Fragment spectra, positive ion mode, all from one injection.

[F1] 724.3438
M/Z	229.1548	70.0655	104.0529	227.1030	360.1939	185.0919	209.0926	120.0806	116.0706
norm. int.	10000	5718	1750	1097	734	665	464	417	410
Not annotated. Elutes at 5.1 min.

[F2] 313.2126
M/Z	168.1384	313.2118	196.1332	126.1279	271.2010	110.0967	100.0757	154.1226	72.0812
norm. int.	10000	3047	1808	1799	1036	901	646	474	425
label	C10H18NO+ (C6H11NO3 lost)	precursor	C11H18NO2+ (C5H11NO2 lost)	C8H16N+ (C8H13NO4 lost)	C14H27N2O3+ (C2H2O lost)	C7H12N+	C5H10NO+	C9H16NO+ (C7H13NO3 lost)	C4H10N+
Best ion formula, uncertain: C16H29N2O4+. Estimated probability 0.66. Elutes at 7.5 min.

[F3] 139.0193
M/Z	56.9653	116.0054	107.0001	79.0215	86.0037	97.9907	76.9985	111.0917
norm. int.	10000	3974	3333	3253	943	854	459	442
No annotation. Elutes at 7.5 min.

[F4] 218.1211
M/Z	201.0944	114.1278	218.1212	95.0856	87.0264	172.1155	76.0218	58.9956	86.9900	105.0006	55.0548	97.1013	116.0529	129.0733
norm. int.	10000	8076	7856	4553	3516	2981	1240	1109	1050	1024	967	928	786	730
label	C10H17O2S+ (NH3 lost)	C7H16N+ (C3H4O2S lost)	precursor	C7H11+ (C3H9NO2S lost)	C4H7S+ (C6H13NO2 lost)	C9H18NS+ (CH2O2 lost)	C2H6NS+ (C8H14O2 lost)	C2H3S+ (C8H17NO2 lost)	C3H3OS+ (C7H17NO lost)	C3H5O2S+ (C7H15N lost)	C4H7+ (C6H13NO2S lost)	C7H13+ (C3H7NO2S lost)	C5H10NS+ (C5H10O2 lost)	C7H13S+ (C3H7NO2 lost)
C10H20NO2S+; most likely C10H19NO2S as [M+H]+. No structure assigned. Estimated probability 1.00. Elutes at 6.0 min.
Candidates for C10H19NO2S [M+H]+, with the chance of each: 2-hexyl-1,3-thiazolidine-4-carboxylic acid, CCCCCCC1NC(C(=O)O)CS1 (0.38) | none of these (0.62)

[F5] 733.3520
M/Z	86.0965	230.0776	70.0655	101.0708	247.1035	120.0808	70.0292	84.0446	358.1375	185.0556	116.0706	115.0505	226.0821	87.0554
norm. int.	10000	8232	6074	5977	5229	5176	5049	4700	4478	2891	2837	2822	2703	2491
label	C5H12N+	C8H12N3O5+	C4H8N+	C4H9N2O+	C8H15N4O5+	C8H10N+	C3H4NO+	C4H6NO+	-	C7H9N2O4+	C5H10NO2+	C4H7N2O2+	C9H12N3O4+	C3H7N2O+
C33H49N8O11+; most likely C33H48N8O11 as [M+H]+. No structure assigned. Estimated probability 0.97. Elutes at 5.4 min.

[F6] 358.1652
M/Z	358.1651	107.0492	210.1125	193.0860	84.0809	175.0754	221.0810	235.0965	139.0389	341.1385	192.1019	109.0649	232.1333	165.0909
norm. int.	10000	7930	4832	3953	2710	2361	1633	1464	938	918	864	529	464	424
label	precursor	C7H7O+	C11H16NO3+ (C9H8O2 lost)	C11H13O3+ (C9H11NO2 lost)	C5H10N+	C11H11O2+ (C9H13NO3 lost)	C12H13O4+ (C8H11NO lost)	C13H15O4+ (C7H9NO lost)	C7H7O3+	C20H21O5+ (NH3 lost)	C11H14NO2+ (C9H10O3 lost)	C7H9O+	C14H18NO2+ (C6H6O3 lost)	C10H13O2+ (C10H11NO3 lost)
Composition C20H24NO5+; not identified further. Estimated probability 1.00. Elutes at 6.3 min.

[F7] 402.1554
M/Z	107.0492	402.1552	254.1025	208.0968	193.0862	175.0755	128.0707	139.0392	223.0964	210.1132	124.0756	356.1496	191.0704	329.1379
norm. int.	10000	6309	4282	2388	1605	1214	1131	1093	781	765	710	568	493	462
label	C7H7O+	precursor	C12H16NO5+ (C9H8O2 lost)	C11H14NO3+ (C10H10O4 lost)	C11H13O3+	C11H11O2+	C6H10NO2+	C7H7O3+	C12H15O4+ (C9H9NO3 lost)	C11H16NO3+ (C10H8O4 lost)	C7H10NO+	C20H22NO5+ (CH2O2 lost)	C11H11O3+	C19H21O5+ (C2H3NO2 lost)
C21H24NO7+; most likely C21H23NO7 as [M+H]+. No structure assigned. Estimated probability 0.95. Elutes at 6.6 min.

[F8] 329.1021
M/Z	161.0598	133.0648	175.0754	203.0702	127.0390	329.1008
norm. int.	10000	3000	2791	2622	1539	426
label	C10H9O2+ (C8H8O4 lost)	C9H9O+ (C9H8O5 lost)	C11H11O2+ (C7H6O4 lost)	C12H11O3+ (C6H6O3 lost)	C6H7O3+	precursor
Composition C18H17O6+; not identified further. Estimated probability 0.99. Elutes at 7.6 min.

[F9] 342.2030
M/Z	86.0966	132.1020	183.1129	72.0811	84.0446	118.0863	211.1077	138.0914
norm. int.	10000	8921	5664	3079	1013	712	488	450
label	C5H12N+	C6H14NO2+	C9H15N2O2+ (C7H13NO3 lost)	C4H10N+	C4H6NO+	C5H12NO2+	C10H15N2O3+ (C6H13NO2 lost)	C8H12NO+
C16H28N3O5+; most likely C16H27N3O5 as [M+H]+. No structure assigned. Estimated probability 0.83. Elutes at 4.9 min.
Candidates for C16H27N3O5 [M+H]+, with the chance of each: CC(C)CC(NC(=O)C(NC(=O)C1CCC(=O)N1)C(C)C)C(=O)O (in silico) (0.09) | CCC(C)C(NC(=O)C(NC(=O)C1CCC(=O)N1)C(C)C)C(=O)O (in silico) (0.04) | none of these (0.87)

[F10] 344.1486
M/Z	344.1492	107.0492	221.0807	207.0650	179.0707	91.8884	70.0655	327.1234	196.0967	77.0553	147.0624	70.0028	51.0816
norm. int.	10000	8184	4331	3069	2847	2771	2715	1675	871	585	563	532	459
label	precursor	C7H7O+	C12H13O4+ (C7H9NO lost)	C11H11O4+ (C8H11NO lost)	C10H11O3+ (C9H11NO2 lost)	-	C4H8N+	C19H19O5+ (NH3 lost)	C10H14NO3+ (C9H8O2 lost)	-	-	-	-
Composition C19H22NO5+; not identified further. Estimated probability 0.99. Elutes at 6.0 min.

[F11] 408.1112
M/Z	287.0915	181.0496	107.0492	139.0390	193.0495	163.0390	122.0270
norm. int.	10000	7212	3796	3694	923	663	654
label	C16H15O5+ (C3H7NO2S lost)	C9H9O4+	C7H7O+	C7H7O3+	C10H9O4+	C9H7O3+	C3H8NO2S+
Composition C19H22NO7S+; not identified further. Estimated probability 0.98. Elutes at 6.0 min.

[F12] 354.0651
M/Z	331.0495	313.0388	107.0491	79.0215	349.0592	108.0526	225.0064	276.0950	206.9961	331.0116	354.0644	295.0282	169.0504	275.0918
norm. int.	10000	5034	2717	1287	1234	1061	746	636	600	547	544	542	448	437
Not annotated. Elutes at 7.8 min.

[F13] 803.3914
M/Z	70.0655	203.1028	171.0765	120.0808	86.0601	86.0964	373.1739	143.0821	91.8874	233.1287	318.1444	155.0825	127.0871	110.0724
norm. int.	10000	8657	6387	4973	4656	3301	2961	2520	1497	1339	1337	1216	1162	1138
label	C4H8N+	C8H15N2O4+	C7H11N2O3+	C8H10N+	C4H8NO+	C5H12N+	C16H21N8O3+	C6H11N2O2+	-	C13H17N2O2+	C16H20N3O4+	C7H11N2O2+	C6H11N2O+	-
Composition C37H55N8O12+; not identified further. Likely class: Polypeptides. Estimated probability 0.92. Elutes at 4.7 min.

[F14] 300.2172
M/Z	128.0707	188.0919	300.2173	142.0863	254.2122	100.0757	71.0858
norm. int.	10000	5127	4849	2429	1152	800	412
label	C6H10NO2+ (C10H20O2 lost)	C8H14NO4+ (C8H16 lost)	precursor	C7H12NO2+ (C9H18O2 lost)	C15H28NO2+ (CH2O2 lost)	C5H10NO+	C5H11+
C16H30NO4+; most likely C16H29NO4 as [M+H]+. No structure assigned. Likely class: Carboxylic acids and derivatives. Estimated probability 0.99. Elutes at 7.6 min.
Candidates for C16H29NO4 [M+H]+, with the chance of each: 4-(2-ethylhexoxy)-4-oxo-2-pyrrolidin-1-ylbutanoic acid, CCCCC(CC)COC(=O)CC(C(=O)O)N1CCCC1 (0.22) | CCCCC(CC)COC(=O)CCN1CCCC1C(=O)O (in silico) (0.08) | none of these (0.70)

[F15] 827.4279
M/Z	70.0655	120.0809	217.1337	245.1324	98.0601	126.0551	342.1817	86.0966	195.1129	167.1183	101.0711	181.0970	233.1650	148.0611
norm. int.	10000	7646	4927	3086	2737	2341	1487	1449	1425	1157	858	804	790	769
label	C4H8N+	C8H10N+	C13H17N2O+	-	C5H8NO+	C6H8NO2+	C19H24N3O3+	C5H12N+	C10H15N2O2+	C9H15N2O+	C4H9N2O+	C9H13N2O2+	C14H21N2O+	-
C40H59N8O11+; most likely C40H58N8O11 as [M+H]+. No structure assigned. Estimated probability 0.91. Elutes at 5.8 min.

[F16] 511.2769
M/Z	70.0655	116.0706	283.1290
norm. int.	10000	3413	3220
label	C4H8N+	C5H10NO2+	C13H19N2O5+
C24H39N4O8+; most likely C24H38N4O8 as [M+H]+. No structure assigned. Estimated probability 0.95. Elutes at 7.3 min.

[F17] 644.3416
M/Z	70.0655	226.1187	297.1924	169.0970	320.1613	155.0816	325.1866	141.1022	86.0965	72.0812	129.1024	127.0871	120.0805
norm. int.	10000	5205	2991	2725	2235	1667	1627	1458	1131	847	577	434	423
label	C4H8N+	C10H16N3O3+	C14H25N4O3+	C8H13N2O2+	-	C7H11N2O2+	-	C7H13N2O+	C5H12N+	C4H10N+	C6H13N2O+	C6H11N2O+	C8H10N+
Composition C31H46N7O8+; not identified further. Estimated probability 0.96. Elutes at 4.9 min.

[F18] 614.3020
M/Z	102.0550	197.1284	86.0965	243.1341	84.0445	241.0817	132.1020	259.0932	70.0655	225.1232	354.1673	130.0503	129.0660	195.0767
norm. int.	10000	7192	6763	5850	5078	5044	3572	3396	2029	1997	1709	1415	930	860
label	C4H8NO2+	C10H17N2O2+	C5H12N+	C11H19N2O4+	C4H6NO+	C10H13N2O5+	C6H14NO2+	C10H15N2O6+	C4H8N+	C11H17N2O3+	-	C5H8NO3+	C5H9N2O2+	C9H11N2O3+
C27H44N5O11+; most likely C27H43N5O11 as [M+H]+. No structure assigned. Estimated probability 0.95. Elutes at 6.0 min.
Candidates for C27H43N5O11 [M+H]+, with the chance of each: CC(C)CC(NC(=O)C(CCC(=O)O)NC(=O)C(CCC(=O)O)NC(=O)C(CC(C)C)NC(=O)C1CCC(=O)N1)C(=O)O (in silico) (0.11) | CCC(C)C(NC(=O)C(CCC(=O)O)NC(=O)C(CCC(=O)O)NC(=O)C(NC(=O)C1CCC(=O)N1)C(C)CC)C(=O)O (in silico) (0.05) | none of these (0.84)

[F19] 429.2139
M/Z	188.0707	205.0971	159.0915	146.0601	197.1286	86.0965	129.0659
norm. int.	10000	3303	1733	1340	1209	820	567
label	C11H10NO2+	C11H13N2O2+	C10H11N2+	C9H8NO+	C10H17N2O2+	C5H12N+	C5H9N2O2+
Composition C22H29N4O5+; not identified further. Estimated probability 0.96. Elutes at 6.5 min.

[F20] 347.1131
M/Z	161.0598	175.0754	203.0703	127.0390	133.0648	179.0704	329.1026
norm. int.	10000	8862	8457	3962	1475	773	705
label	C10H9O2+ (C8H10O5 lost)	C11H11O2+ (C7H8O5 lost)	C12H11O3+ (C6H8O4 lost)	C6H7O3+	C9H9O+	C10H11O3+ (C8H8O4 lost)	C18H17O6+ (H2O lost)
C18H19O7+; most likely C18H18O7 as [M+H]+. No structure assigned. Estimated probability 0.92. Elutes at 7.6 min.
Candidates for C18H18O7 [M+H]+, with the chance of each: Dothideomynone B, CC1=CC2=C(Cc3c(O)cc(C)oc3=O)C(=O)C(C)(O)C(O)C2=CO1 (0.13) | none of these (0.87)

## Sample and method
Sample origin: Bacteroides thetaiotaomicron
Instrument: Q Exactive
Study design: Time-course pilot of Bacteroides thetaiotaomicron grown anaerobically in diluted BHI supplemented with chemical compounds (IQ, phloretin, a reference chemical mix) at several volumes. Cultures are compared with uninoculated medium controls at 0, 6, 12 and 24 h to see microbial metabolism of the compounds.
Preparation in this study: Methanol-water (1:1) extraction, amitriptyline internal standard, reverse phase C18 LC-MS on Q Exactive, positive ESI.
Dose: 10 uL
Material: culture supernatant
Time: 0 h
Setting: anaerobic
Strain: VPI-5482
Extract: methanol-water (1:1)
Treatment: phloretin
Method: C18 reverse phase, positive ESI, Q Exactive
Medium: diluted BHI
Data set: Bacteroides thetaiotaomicron
